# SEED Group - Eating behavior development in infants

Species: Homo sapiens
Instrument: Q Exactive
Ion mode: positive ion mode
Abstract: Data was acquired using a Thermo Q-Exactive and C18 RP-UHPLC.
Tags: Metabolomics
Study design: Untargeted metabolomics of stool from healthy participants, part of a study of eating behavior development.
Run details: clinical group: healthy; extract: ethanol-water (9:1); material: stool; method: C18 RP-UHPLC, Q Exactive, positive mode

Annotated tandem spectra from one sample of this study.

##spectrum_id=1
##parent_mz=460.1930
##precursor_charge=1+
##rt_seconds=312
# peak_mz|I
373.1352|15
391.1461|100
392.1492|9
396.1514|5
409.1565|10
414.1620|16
Unknown.

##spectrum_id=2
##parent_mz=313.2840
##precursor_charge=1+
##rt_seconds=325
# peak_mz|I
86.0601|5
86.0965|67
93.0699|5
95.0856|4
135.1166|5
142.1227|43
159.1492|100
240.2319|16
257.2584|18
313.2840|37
Best formula C18H36N2O2 as [M+H]+; not identified further.
Peaks:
86.0601 = C4H8NO+
86.0965 = C5H12N+
93.0699 = C7H9+
95.0856 = C7H11+
135.1166 = C10H15+ loss of C8H22N2O2
142.1227 = C8H16NO+ loss of C10H21NO
159.1492 = C8H19N2O+ loss of C10H18O
240.2319 = C15H30NO+ loss of C3H7NO
257.2584 = C15H33N2O+ loss of C3H4O
313.2840 = precursor

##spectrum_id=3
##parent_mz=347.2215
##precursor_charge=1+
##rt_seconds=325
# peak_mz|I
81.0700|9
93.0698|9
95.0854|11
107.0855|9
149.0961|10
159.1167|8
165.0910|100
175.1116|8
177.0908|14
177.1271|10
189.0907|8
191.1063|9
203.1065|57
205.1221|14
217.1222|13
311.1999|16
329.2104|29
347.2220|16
The ion is C21H31O4+.
Peaks:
81.0700 = C6H9+
93.0698 = C7H9+
95.0854 = C7H11+
107.0855 = C8H11+
149.0961 = C10H13O+ loss of C11H18O3
159.1167 = C12H15+ loss of C9H16O4
165.0910 = C10H13O2+ loss of C11H18O2
175.1116 = C12H15O+ loss of C9H16O3
177.0908 = C11H13O2+ loss of C10H18O2
177.1271 = C12H17O+ loss of C9H14O3
189.0907 = C12H13O2+ loss of C9H18O2
191.1063 = C12H15O2+ loss of C9H16O2
203.1065 = C13H15O2+ loss of C8H16O2
205.1221 = C13H17O2+ loss of C8H14O2
217.1222 = C14H17O2+ loss of C7H14O2
311.1999 = C21H27O2+ loss of 2 H2O
329.2104 = C21H29O3+ loss of H2O
347.2220 = precursor

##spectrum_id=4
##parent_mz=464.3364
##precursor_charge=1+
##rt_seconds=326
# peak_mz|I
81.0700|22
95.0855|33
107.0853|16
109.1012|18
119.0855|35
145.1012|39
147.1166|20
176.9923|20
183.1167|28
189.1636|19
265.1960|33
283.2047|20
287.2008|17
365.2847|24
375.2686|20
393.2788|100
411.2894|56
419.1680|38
The ion is C27H46NO5+. Likely class: Steroids and steroid derivatives.
Peaks:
81.0700 = C6H9+
95.0855 = C7H11+
107.0853 = C8H11+
109.1012 = C8H13+
119.0855 = C9H11+
145.1012 = C11H13+
147.1166 = C11H15+
183.1167 = C14H15+
189.1636 = C14H21+
287.2008 = C19H27O2+ loss of C8H19NO3
365.2847 = C26H37O+ loss of CH9NO4
375.2686 = C27H35O+ loss of H11NO4
393.2788 = C27H37O2+ loss of H9NO3
411.2894 = C27H39O3+ loss of 2 H2O + NH3

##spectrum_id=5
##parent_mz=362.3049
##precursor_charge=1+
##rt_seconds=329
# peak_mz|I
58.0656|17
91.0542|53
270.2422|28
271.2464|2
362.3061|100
The ion is C23H40NO2+. Likely class: Benzene and substituted derivatives.
Peaks:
58.0656 = C3H8N+
91.0542 = C7H7+
270.2422 = C16H32NO2+ loss of C7H8
362.3061 = precursor

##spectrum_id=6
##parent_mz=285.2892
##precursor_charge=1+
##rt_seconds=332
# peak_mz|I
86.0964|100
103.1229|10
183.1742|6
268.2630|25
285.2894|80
C17H37N2O+; most likely C17H36N2O as [M+H]+. No structure assigned. Likely class: Fatty Acyls.
Chance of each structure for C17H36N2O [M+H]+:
N-(5-aminopentyl)dodecanamide, CCCCCCCCCCCC(=O)NCCCCCN (in silico): 9%
7-amino-N-decylheptanamide, CCCCCCCCCCNC(=O)CCCCCCN: 5%
N-(6-aminohexyl)undecanamide, CCCCCCCCCCC(=O)NCCCCCCN: 3%
other: 83%
Peaks:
86.0964 = C5H12N+ loss of C12H25NO
103.1229 = C5H15N2+ loss of C12H22O
183.1742 = C12H23O+ loss of C5H14N2
268.2630 = C17H34NO+ loss of NH3
285.2894 = precursor

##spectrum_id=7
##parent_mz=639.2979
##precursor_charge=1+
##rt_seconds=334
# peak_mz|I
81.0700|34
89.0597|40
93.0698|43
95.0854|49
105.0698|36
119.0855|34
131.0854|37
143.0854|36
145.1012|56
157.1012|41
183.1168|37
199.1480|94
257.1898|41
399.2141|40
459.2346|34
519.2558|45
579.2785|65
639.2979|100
C30H48NaO13+; most likely C30H48O13 as [M+Na]+. No structure assigned. This ion alone may not settle the call.
Peaks:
81.0700 = C6H9+
89.0597 = C4H9O2+
93.0698 = C7H9+
95.0854 = C7H11+
105.0698 = C8H9+
119.0855 = C9H11+
131.0854 = C10H11+
143.0854 = C11H11+
145.1012 = C11H13+
157.1012 = C12H13+
183.1168 = C14H15+
199.1480 = C15H19+
257.1898 = C18H25O+
399.2141 = C22H32NaO5+
459.2346 = C24H36NaO7+ loss of C6H12O6
519.2558 = C26H40NaO9+ loss of C4H8O4
639.2979 = precursor

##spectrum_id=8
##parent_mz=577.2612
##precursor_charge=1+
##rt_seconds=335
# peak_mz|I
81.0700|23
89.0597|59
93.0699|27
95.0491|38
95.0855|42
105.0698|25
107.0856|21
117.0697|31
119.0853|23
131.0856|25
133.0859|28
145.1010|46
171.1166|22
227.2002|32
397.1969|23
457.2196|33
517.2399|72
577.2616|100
C28H42NaO11+; most likely C28H42O11 as [M+Na]+. No structure assigned.
Peaks:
81.0700 = C6H9+
89.0597 = C4H9O2+
93.0699 = C7H9+
95.0491 = C6H7O+
95.0855 = C7H11+
105.0698 = C8H9+
107.0856 = C8H11+
117.0697 = C9H9+
119.0853 = C9H11+
131.0856 = C10H11+
145.1010 = C11H13+
171.1166 = C13H15+
227.2002 = C14H27O2+
397.1969 = C22H30NaO5+ loss of C6H12O6
457.2196 = C24H34NaO7+ loss of C4H8O4
517.2399 = C26H38NaO9+ loss of C2H4O2
577.2616 = precursor

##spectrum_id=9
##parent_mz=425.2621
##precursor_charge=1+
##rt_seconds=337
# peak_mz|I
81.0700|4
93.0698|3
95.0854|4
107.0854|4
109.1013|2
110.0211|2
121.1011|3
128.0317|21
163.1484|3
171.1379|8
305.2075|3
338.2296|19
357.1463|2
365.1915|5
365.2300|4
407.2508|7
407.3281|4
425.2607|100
C20H38N2NaO6+; most likely C20H38N2O6 as [M+Na]+. No structure assigned. This ion alone may not settle the call.
Peaks:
81.0700 = C6H9+
93.0698 = C7H9+
95.0854 = C7H11+
107.0854 = C8H11+
109.1013 = C8H13+
110.0211 = C3H5NNaO2+
121.1011 = C9H13+
128.0317 = C3H7NNaO3+
163.1484 = C12H19+
171.1379 = C10H19O2+
338.2296 = C17H33NNaO4+ loss of C3H5NO2
365.2300 = C19H34NaO5+ loss of CH4N2O
407.2508 = C20H36N2NaO5+ loss of H2O
425.2607 = precursor

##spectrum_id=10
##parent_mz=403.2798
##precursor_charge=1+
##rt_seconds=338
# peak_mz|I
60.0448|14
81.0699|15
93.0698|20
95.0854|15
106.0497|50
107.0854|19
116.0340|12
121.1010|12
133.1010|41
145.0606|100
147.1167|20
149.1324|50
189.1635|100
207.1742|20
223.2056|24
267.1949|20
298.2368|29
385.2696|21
C20H39N2O6+; most likely C20H38N2O6 as [M+H]+. No structure assigned. Likely class: Carboxylic acids and derivatives.
Chance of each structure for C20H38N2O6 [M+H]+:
CC(C)CCCCCCCCCC(O)CC(=O)NCC(=O)NC(CO)C(=O)O (in silico): 11%
CCCCCCCCCCCCC(O)CC(=O)NCC(=O)NC(CO)C(=O)O (in silico): 5%
other: 84%
Peaks:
60.0448 = C2H6NO+
81.0699 = C6H9+
93.0698 = C7H9+
95.0854 = C7H11+
106.0497 = C3H8NO3+
107.0854 = C8H11+
116.0340 = C4H6NO3+
121.1010 = C9H13+
145.0606 = C5H9N2O3+
147.1167 = C11H15+
149.1324 = C11H17+
189.1635 = C14H21+
207.1742 = C14H23O+ loss of C6H16N2O5
223.2056 = C15H27O+ loss of C5H12N2O5
267.1949 = C16H27O3+ loss of C4H12N2O3
298.2368 = C17H32NO3+ loss of C3H7NO3
385.2696 = C20H37N2O5+ loss of H2O

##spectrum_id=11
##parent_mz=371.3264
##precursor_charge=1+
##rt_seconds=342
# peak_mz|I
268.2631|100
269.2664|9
The ion is C21H43N2O3+.
Peaks:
268.2631 = C17H34NO+ loss of C4H9NO2

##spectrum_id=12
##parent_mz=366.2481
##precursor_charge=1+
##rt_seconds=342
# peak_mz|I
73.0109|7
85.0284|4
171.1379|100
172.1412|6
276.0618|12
The ion is C17H36NO7+. This ion alone may not settle the call.
Peaks:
85.0284 = C4H5O2+
171.1379 = C10H19O2+ loss of C7H17NO5

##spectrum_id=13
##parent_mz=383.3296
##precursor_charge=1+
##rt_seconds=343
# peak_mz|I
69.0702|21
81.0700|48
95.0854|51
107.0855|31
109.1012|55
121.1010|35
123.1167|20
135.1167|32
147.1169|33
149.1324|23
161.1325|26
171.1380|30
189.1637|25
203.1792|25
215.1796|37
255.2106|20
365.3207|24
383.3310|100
[M+H-H2O]+ of 24-oxocholesterol (LMST01010133) (C27H44O2); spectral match. CC(C)C(=O)CCC(C)C1CCC2C3CC=C4CC(O)CCC4(C)C3CCC12C. Belongs to Lipids and lipid-like molecules / Steroids and steroid derivatives.
Peaks:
69.0702 = C5H9+
81.0700 = C6H9+
95.0854 = C7H11+
107.0855 = C8H11+
109.1012 = C8H13+
121.1010 = C9H13+
123.1167 = C9H15+
135.1167 = C10H15+
147.1169 = C11H15+
149.1324 = C11H17+
161.1325 = C12H17+
189.1637 = C14H21+ loss of C13H22O
203.1792 = C15H23+ loss of C12H20O
215.1796 = C16H23+ loss of C11H20O
255.2106 = C19H27+ loss of C8H16O
365.3207 = C27H41+ loss of H2O
383.3310 = precursor

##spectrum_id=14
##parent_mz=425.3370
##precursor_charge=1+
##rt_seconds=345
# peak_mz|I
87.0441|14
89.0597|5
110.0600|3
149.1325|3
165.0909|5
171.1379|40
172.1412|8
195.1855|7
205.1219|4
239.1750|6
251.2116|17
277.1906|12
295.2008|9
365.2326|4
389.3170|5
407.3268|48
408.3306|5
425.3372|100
C24H45N2O4+; most likely C24H44N2O4 as [M+H]+. No structure assigned.
Peaks:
87.0441 = C4H7O2+
110.0600 = C6H8NO+
149.1325 = C11H17+
165.0909 = C10H13O2+
171.1379 = C10H19O2+
195.1855 = C12H23N2+
205.1219 = C13H17O2+
239.1750 = C13H23N2O2+ loss of C11H22O2
251.2116 = C15H27N2O+ loss of C9H18O3
295.2008 = C16H27N2O3+ loss of C8H18O
389.3170 = C24H41N2O2+ loss of 2 H2O
407.3268 = C24H43N2O3+ loss of H2O
425.3372 = precursor

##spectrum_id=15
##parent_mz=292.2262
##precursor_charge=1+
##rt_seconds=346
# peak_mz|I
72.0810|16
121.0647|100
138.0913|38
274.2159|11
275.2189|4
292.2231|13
Putatively N-[2-(4-hydroxyphenyl)ethyl]decanamide (C18H29NO2, [M+H]+): CCCCCCCCCC(=O)NCCc1ccc(O)cc1. Belongs to Phenols.
Peaks:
121.0647 = C8H9O+ from *CCc1ccc(O)cc1
138.0913 = C8H12NO+ from *NCCc1ccc(O)cc1

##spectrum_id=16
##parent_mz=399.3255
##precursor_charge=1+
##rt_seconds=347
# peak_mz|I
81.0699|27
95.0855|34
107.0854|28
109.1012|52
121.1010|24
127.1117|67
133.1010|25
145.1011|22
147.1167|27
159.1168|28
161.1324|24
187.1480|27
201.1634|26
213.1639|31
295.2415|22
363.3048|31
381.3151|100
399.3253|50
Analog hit: 24-oxocholesterol (LMST01010133) | CC(C)C(=O)CCC(C)C1CCC2C3CC=C4CC(O)CCC4(C)C3CCC12C | [M+H-H2O]+ | delta +15.9949 | +O. Ion formula C27H43O2+. Probably an extra oxygen (hydroxylated or oxidized form); the site is not known. The formula is firmer than the structure.
Peaks:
81.0699 = C6H9+
95.0855 = C7H11+
107.0854 = C8H11+
109.1012 = C8H13+
121.1010 = C9H13+
127.1117 = C8H15O+
145.1011 = C11H13+
147.1167 = C11H15+
159.1168 = C12H15+
161.1324 = C12H17+
187.1480 = C14H19+
201.1634 = C15H21+ loss of C12H22O2
213.1639 = C16H21+ loss of C11H22O2
381.3151 = C27H41O+ loss of H2O
399.3253 = precursor

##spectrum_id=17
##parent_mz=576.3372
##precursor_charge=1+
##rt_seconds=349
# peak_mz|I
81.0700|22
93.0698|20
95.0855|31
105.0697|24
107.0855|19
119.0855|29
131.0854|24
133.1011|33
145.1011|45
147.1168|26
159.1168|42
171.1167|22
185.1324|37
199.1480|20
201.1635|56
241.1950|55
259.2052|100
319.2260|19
C28H50NO11+; most likely C28H46O11 as [M+NH4]+. No structure assigned.
Peaks:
81.0700 = C6H9+
93.0698 = C7H9+
95.0855 = C7H11+
105.0697 = C8H9+
107.0855 = C8H11+
119.0855 = C9H11+
131.0854 = C10H11+
145.1011 = C11H13+
147.1168 = C11H15+
159.1168 = C12H15+
171.1167 = C13H15+
185.1324 = C14H17+
199.1480 = C15H19+
201.1635 = C15H21+
241.1950 = C18H25+
259.2052 = C18H27O+
319.2260 = C20H31O3+

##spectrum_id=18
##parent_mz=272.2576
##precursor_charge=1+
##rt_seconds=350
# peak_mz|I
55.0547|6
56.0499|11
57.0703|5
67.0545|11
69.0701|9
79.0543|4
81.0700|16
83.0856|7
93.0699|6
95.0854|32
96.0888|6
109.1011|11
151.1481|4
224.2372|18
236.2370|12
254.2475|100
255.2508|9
Level 3: related to SPB 17:1;O2, with -CH2 (-14.0157 Da). So [M+H]+ of C16H33NO2. Likely change: one CH2 fewer (demethylated form or lower homolog). Treat the relationship as a lead only.
Peaks:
55.0547 = C4H7+
56.0499 = C3H6N+
57.0703 = C4H9+
67.0545 = C5H7+
69.0701 = C5H9+
79.0543 = C6H7+ loss of C10H27NO2
81.0700 = C6H9+ loss of C10H25NO2
83.0856 = C6H11+ loss of C10H23NO2
93.0699 = C7H9+ loss of C9H25NO2
95.0854 = C7H11+ loss of C9H23NO2
109.1011 = C8H13+ loss of C8H21NO2
224.2372 = C15H30N+ loss of CH4O2
236.2370 = C16H30N+ loss of 2 H2O
254.2475 = C16H32NO+ loss of H2O

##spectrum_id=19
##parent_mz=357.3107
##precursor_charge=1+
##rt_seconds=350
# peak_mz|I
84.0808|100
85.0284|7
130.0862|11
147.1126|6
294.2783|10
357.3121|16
C20H41N2O3+; most likely C20H40N2O3 as [M+H]+. No structure assigned. Likely class: Carboxylic acids and derivatives.
Chance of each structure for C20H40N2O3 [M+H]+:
N6-myristoyl lysine, CCCCCCCCCCCCCC(=O)NCCCCC(N)C(=O)O: 21%
Lys-C14:0, CCCCCCCCCCCCCC(=O)NC(CCCCN)C(=O)O: 5%
other: 74%
Peaks:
84.0808 = C5H10N+
85.0284 = C4H5O2+
130.0862 = C6H12NO2+
147.1126 = C6H15N2O2+
294.2783 = C19H36NO+ loss of CH5NO2
357.3121 = precursor

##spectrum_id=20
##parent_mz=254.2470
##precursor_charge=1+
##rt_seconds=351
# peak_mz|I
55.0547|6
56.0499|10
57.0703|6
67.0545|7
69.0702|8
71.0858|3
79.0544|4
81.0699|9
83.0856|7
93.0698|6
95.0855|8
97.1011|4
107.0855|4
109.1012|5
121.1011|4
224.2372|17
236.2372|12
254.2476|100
The ion is C16H32NO+.
Peaks:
55.0547 = C4H7+ loss of C12H25NO
56.0499 = C3H6N+ loss of C13H26O
57.0703 = C4H9+ loss of C12H23NO
67.0545 = C5H7+ loss of C11H25NO
69.0702 = C5H9+ loss of C11H23NO
71.0858 = C5H11+ loss of C11H21NO
79.0544 = C6H7+ loss of C10H25NO
81.0699 = C6H9+ loss of C10H23NO
83.0856 = C6H11+ loss of C10H21NO
93.0698 = C7H9+ loss of C9H23NO
95.0855 = C7H11+ loss of C9H21NO
97.1011 = C7H13+ loss of C9H19NO
107.0855 = C8H11+ loss of C8H21NO
109.1012 = C8H13+ loss of C8H19NO
121.1011 = C9H13+ loss of C7H19NO
224.2372 = C15H30N+ loss of CH2O
236.2372 = C16H30N+ loss of H2O
254.2476 = precursor
